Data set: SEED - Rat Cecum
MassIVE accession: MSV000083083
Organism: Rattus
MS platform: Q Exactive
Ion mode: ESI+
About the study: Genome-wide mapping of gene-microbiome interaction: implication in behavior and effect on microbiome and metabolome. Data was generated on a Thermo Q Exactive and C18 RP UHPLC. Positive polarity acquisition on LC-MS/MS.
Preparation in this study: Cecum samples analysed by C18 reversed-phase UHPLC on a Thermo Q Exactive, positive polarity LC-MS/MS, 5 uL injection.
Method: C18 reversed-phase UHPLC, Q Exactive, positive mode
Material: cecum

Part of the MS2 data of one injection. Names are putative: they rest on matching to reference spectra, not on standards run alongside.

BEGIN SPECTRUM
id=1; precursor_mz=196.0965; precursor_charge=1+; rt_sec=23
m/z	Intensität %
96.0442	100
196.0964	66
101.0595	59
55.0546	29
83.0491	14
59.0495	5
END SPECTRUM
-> Composition C10H14NO3+; not identified further.
Annotated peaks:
m/z 196.0964 precursor
m/z 101.0595 C5H9O2+ loss of C5H5NO
m/z 96.0442 C5H6NO+
m/z 83.0491 C5H7O+
m/z 59.0495 C3H7O+
m/z 55.0546 C4H7+

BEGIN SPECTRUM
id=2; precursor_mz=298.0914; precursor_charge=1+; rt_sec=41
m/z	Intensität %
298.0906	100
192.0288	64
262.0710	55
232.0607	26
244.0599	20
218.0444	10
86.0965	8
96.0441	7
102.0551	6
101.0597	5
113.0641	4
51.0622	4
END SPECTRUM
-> C13H16NO7+; most likely C13H15NO7 as [M+H]+. No structure assigned.
Annotated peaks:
m/z 298.0906 precursor
m/z 262.0710 C13H12NO5+ loss of 2 H2O
m/z 244.0599 C13H10NO4+ loss of 3 H2O
m/z 232.0607 C12H10NO4+ loss of CH6O3
m/z 218.0444 C11H8NO4+ loss of C2H8O3
m/z 192.0288 C9H6NO4+
m/z 102.0551 C4H8NO2+
m/z 101.0597 C5H9O2+
m/z 96.0441 C5H6NO+
m/z 86.0965 C5H12N+

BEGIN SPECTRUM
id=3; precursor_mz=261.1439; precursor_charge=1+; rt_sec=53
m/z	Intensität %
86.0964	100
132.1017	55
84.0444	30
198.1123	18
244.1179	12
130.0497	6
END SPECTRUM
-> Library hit: gamma-Glutamylleucine; C11H20N2O5; [M+H]+; CC(C)CC(N=C(O)CCC(N)C(=O)O)C(=O)O. Stereochemistry is not determined. (Organic acids and derivatives > Carboxylic acids and derivatives).
Annotated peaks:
m/z 244.1179 C11H18NO5+ loss of NH3
m/z 198.1123 C10H16NO3+ loss of CH5NO2
m/z 132.1017 C6H14NO2+
m/z 130.0497 C5H8NO3+
m/z 86.0964 C5H12N+
m/z 84.0444 C4H6NO+

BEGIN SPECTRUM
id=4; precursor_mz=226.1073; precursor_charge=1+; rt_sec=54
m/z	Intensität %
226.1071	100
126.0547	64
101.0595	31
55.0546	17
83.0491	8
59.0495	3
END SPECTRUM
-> Tentative composition C11H16NO4+.
Annotated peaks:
m/z 226.1071 precursor
m/z 126.0547 C6H8NO2+
m/z 101.0595 C5H9O2+
m/z 83.0491 C5H7O+
m/z 59.0495 C3H7O+
m/z 55.0546 C4H7+
Chance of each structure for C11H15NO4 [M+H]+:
5-(3-hydroxy-2-methyl-4-oxo-1-pyridinyl)pentanoic acid, Cc1c(O)c(=O)ccn1CCCCC(=O)O, p=0.35
not listed, p=0.65

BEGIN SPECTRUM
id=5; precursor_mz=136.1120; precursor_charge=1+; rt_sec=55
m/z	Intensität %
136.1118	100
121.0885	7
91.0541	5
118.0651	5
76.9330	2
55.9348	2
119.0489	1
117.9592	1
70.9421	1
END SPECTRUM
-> Composition C9H14N+; not identified further.
Annotated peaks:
m/z 136.1118 precursor
m/z 121.0885 C8H11N+•
m/z 91.0541 C7H7+ loss of C2H7N

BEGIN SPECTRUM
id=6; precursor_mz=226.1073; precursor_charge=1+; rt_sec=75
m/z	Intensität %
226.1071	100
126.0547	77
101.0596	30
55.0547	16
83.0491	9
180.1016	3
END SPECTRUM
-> Tentative composition C11H16NO4+.
Annotated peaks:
m/z 226.1071 precursor
m/z 180.1016 C10H14NO2+ loss of CH2O2
m/z 126.0547 C6H8NO2+
m/z 101.0596 C5H9O2+
m/z 83.0491 C5H7O+
m/z 55.0547 C4H7+
Chance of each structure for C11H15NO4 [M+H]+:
5-(3-hydroxy-2-methyl-4-oxo-1-pyridinyl)pentanoic acid, Cc1c(O)c(=O)ccn1CCCCC(=O)O, p=0.35
not listed, p=0.65

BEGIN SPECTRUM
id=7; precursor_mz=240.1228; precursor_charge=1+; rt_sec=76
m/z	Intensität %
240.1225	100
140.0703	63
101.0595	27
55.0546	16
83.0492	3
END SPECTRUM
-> Composition C12H18NO4+; not identified further.
Annotated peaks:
m/z 240.1225 precursor
m/z 140.0703 C7H10NO2+
m/z 101.0595 C5H9O2+
m/z 83.0492 C5H7O+
m/z 55.0546 C4H7+
Chance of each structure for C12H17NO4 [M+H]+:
CCc1c(O)c(=O)ccn1CCCCC(=O)O (in silico), p=0.17
not listed, p=0.83

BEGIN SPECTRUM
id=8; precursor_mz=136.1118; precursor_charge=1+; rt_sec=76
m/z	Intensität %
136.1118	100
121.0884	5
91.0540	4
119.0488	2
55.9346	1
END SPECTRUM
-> Composition C9H14N+; not identified further.
Annotated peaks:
m/z 136.1118 precursor
m/z 121.0884 C8H11N+•
m/z 91.0540 C7H7+ loss of C2H7N

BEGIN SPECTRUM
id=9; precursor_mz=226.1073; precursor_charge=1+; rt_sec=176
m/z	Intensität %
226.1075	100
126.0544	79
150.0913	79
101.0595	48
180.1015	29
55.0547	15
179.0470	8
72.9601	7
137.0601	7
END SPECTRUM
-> C11H16NO4+; most likely C11H15NO4 as [M+H]+. No structure assigned. Class: Organooxygen compounds.
Annotated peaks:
m/z 226.1075 precursor
m/z 180.1015 C10H14NO2+ loss of CH2O2
m/z 150.0913 C9H12NO+ loss of C2H4O3
m/z 137.0601 C8H9O2+ loss of C3H7NO2
m/z 126.0544 C6H8NO2+
m/z 101.0595 C5H9O2+
m/z 55.0547 C4H7+
Chance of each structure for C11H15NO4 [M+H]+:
O=C(O)CCCCn1cccc1C(=O)CO (in silico), p=0.13
not listed, p=0.87

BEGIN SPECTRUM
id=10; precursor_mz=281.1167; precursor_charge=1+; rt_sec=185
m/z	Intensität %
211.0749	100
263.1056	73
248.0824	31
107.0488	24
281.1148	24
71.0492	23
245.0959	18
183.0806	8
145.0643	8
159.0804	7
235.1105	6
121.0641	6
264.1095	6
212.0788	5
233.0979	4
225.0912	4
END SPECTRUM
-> Composition C18H17O3+; not identified further.
Annotated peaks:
m/z 281.1148 precursor
m/z 263.1056 C18H15O2+ loss of H2O
m/z 248.0824 C17H12O2+•
m/z 245.0959 C18H13O+ loss of 2 H2O
m/z 235.1105 C17H15O+ loss of CH2O2
m/z 225.0912 C15H13O2+ loss of C3H4O
m/z 211.0749 C14H11O2+ loss of C4H6O
m/z 183.0806 C13H11O+ loss of C5H6O2
m/z 159.0804 C11H11O+
m/z 145.0643 C10H9O+
m/z 121.0641 C8H9O+
m/z 107.0488 C7H7O+
m/z 71.0492 C4H7O+

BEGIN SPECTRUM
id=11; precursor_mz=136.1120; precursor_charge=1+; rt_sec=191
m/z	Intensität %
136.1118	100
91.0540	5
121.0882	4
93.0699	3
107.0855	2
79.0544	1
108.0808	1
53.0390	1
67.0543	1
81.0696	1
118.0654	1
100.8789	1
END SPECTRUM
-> Composition C9H14N+; not identified further.
Annotated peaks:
m/z 136.1118 precursor
m/z 121.0882 C8H11N+•
m/z 108.0808 C7H10N+ loss of C2H4
m/z 107.0855 C8H11+ loss of CH3N
m/z 93.0699 C7H9+ loss of C2H5N
m/z 91.0540 C7H7+ loss of C2H7N
m/z 81.0696 C6H9+ loss of C3H5N
m/z 79.0544 C6H7+ loss of C3H7N
m/z 67.0543 C5H7+ loss of C4H7N
m/z 53.0390 C4H5+ loss of C5H9N

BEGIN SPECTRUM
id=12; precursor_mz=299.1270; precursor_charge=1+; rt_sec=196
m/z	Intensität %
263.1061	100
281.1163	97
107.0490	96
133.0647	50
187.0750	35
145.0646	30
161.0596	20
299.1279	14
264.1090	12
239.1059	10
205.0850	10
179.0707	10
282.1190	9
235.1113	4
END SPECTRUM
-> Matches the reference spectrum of Enterolactone. Formula C18H18O4, ion [M+H]+, structure O=C1OCC(Cc2cccc(O)c2)C1Cc1cccc(O)c1. Regioisomers cannot be ruled out by MS2.
Annotated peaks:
m/z 299.1279 precursor
m/z 281.1163 C18H17O3+ loss of H2O
m/z 263.1061 C18H15O2+ loss of 2 H2O
m/z 239.1059 C16H15O2+ loss of C2H4O2
m/z 235.1113 C17H15O+ loss of CH2O2 + H2O
m/z 205.0850 C12H13O3+ loss of C6H6O
m/z 187.0750 C12H11O2+
m/z 179.0707 C10H11O3+
m/z 161.0596 C10H9O2+
m/z 145.0646 C10H9O+
m/z 133.0647 C9H9O+
m/z 107.0490 C7H7O+ (*Cc1cccc(O)c1)

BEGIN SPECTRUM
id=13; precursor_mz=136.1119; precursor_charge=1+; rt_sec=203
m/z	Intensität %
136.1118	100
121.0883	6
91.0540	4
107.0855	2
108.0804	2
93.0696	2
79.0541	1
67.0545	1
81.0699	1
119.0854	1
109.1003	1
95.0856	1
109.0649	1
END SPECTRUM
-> Composition C9H14N+; not identified further.
Annotated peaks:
m/z 136.1118 precursor
m/z 121.0883 C8H11N+•
m/z 119.0854 C9H11+ loss of NH3
m/z 109.1003 C8H13+ loss of HCN
m/z 108.0804 C7H10N+ loss of C2H4
m/z 107.0855 C8H11+ loss of CH3N
m/z 95.0856 C7H11+ loss of C2H3N
m/z 93.0696 C7H9+ loss of C2H5N
m/z 91.0540 C7H7+ loss of C2H7N
m/z 81.0699 C6H9+ loss of C3H5N
m/z 79.0541 C6H7+ loss of C3H7N
m/z 67.0545 C5H7+ loss of C4H7N

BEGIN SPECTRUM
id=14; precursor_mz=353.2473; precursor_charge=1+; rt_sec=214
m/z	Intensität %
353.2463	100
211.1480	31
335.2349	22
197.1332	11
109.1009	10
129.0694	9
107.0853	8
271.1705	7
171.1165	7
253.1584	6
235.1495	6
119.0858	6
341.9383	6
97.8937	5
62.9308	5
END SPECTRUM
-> Composition C24H33O2+; not identified further. Class: Steroids and steroid derivatives.
Annotated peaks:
m/z 353.2463 precursor
m/z 253.1584 C18H21O+
m/z 211.1480 C16H19+
m/z 171.1165 C13H15+
m/z 129.0694 C10H9+
m/z 119.0858 C9H11+
m/z 109.1009 C8H13+
m/z 107.0853 C8H11+
Chance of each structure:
3-Oxo-5beta-chola-8(14),11-dien-24-oic Acid, CC(CCC(=O)O)C1CCC2=C3CCC4CC(=O)CCC4(C)C3C=CC21C as [M+H-H2O]+, p=0.23
3,12-Diketocholanic acid, CC(CCC(=O)O)C1CCC2C3CCC4CC(=O)CCC4(C)C3CC(=O)C12C as [M+H-2H2O]+, p=0.13
not listed, p=0.64

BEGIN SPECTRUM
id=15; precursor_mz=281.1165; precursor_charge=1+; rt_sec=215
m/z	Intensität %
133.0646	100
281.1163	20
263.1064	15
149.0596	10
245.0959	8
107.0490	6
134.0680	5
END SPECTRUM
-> Composition C18H17O3+; not identified further. Class: Furanoid lignans.
Annotated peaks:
m/z 281.1163 precursor
m/z 263.1064 C18H15O2+ loss of H2O
m/z 245.0959 C18H13O+ loss of 2 H2O
m/z 149.0596 C9H9O2+
m/z 133.0646 C9H9O+
m/z 107.0490 C7H7O+
Chance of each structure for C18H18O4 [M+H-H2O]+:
Enterolactone, O=C1OCC(Cc2cccc(O)c2)C1Cc1cccc(O)c1, p=0.30
not listed, p=0.70

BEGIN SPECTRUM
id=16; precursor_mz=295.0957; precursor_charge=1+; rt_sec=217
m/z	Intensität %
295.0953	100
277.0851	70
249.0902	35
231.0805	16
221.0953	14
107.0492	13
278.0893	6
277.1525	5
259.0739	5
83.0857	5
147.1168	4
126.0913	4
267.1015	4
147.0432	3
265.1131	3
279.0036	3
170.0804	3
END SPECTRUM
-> Composition C18H15O4+; not identified further.
Annotated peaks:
m/z 295.0953 precursor
m/z 277.0851 C18H13O3+ loss of H2O
m/z 267.1015 C17H15O3+ loss of CO
m/z 259.0739 C18H11O2+ loss of 2 H2O
m/z 249.0902 C17H13O2+ loss of CH2O2
m/z 231.0805 C17H11O+ loss of CH2O2 + H2O
m/z 221.0953 C16H13O+ loss of C2H2O3
m/z 147.0432 C9H7O2+
m/z 107.0492 C7H7O+

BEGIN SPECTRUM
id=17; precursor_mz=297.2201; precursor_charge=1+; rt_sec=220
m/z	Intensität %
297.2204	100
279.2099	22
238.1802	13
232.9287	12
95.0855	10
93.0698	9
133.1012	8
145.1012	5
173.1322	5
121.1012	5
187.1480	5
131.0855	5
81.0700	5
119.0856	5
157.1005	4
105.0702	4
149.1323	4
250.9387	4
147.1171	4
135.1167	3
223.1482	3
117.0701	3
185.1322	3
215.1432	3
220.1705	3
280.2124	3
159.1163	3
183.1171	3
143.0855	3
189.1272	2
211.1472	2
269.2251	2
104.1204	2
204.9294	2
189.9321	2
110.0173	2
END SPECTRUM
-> Composition C21H29O+; not identified further.
Annotated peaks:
m/z 297.2204 precursor
m/z 279.2099 C21H27+ loss of H2O
m/z 269.2251 C20H29+ loss of CO
m/z 223.1482 C17H19+ loss of C4H10O
m/z 215.1432 C15H19O+ loss of C6H10
m/z 211.1472 C16H19+ loss of C5H10O
m/z 189.1272 C13H17O+
m/z 187.1480 C14H19+
m/z 185.1322 C14H17+
m/z 183.1171 C14H15+
m/z 173.1322 C13H17+
m/z 159.1163 C12H15+
m/z 157.1005 C12H13+
m/z 149.1323 C11H17+
m/z 147.1171 C11H15+
m/z 145.1012 C11H13+
m/z 143.0855 C11H11+
m/z 135.1167 C10H15+
m/z 133.1012 C10H13+
m/z 131.0855 C10H11+
m/z 121.1012 C9H13+
m/z 119.0856 C9H11+
m/z 117.0701 C9H9+
m/z 105.0702 C8H9+
m/z 95.0855 C7H11+
m/z 93.0698 C7H9+
m/z 81.0700 C6H9+
Chance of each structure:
Alfaxalone, CC(=O)C1CCC2C3CCC4CC(O)CCC4(C)C3C(=O)CC12C as [M+H-2H2O]+, p=0.48
CC1=CCC2C(=O)C3C4CC5CC(C4=CCC3C2C1)C5(C)C as [M+H]+, p=0.08
C#CC1CCC2(C)C(=CCC3C4CCC(=O)C4(C)CCC32)C1 as [M+H]+, p=0.05
CC12CCCC=C1CCC1C2=CCC2(C)C(=CC=O)CCC12 as [M+H]+, p=0.04
not listed, p=0.35

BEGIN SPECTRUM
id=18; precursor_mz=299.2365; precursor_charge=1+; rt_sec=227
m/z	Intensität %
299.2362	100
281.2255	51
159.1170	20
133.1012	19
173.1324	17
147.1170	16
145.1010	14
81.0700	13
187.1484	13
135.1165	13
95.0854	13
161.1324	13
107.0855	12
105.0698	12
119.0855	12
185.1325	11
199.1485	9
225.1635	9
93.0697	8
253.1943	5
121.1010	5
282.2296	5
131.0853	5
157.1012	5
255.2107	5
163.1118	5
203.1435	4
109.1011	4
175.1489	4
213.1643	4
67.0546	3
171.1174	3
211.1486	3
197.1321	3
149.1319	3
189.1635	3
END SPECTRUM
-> Composition C21H31O+; not identified further.
Annotated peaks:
m/z 299.2362 precursor
m/z 281.2255 C21H29+ loss of H2O
m/z 255.2107 C19H27+ loss of C2H4O
m/z 253.1943 C19H25+ loss of C2H6O
m/z 225.1635 C17H21+ loss of C4H10O
m/z 213.1643 C16H21+ loss of C5H10O
m/z 211.1486 C16H19+ loss of C5H12O
m/z 203.1435 C14H19O+ loss of C7H12
m/z 199.1485 C15H19+
m/z 197.1321 C15H17+
m/z 189.1635 C14H21+
m/z 187.1484 C14H19+
m/z 185.1325 C14H17+
m/z 173.1324 C13H17+
m/z 171.1174 C13H15+
m/z 163.1118 C11H15O+
m/z 161.1324 C12H17+
m/z 159.1170 C12H15+
m/z 157.1012 C12H13+
m/z 149.1319 C11H17+
m/z 147.1170 C11H15+
m/z 145.1010 C11H13+
m/z 135.1165 C10H15+
m/z 133.1012 C10H13+
m/z 131.0853 C10H11+
m/z 121.1010 C9H13+
m/z 119.0855 C9H11+
m/z 109.1011 C8H13+
m/z 107.0855 C8H11+
m/z 105.0698 C8H9+
m/z 95.0854 C7H11+
m/z 93.0697 C7H9+
m/z 81.0700 C6H9+
m/z 67.0546 C5H7+
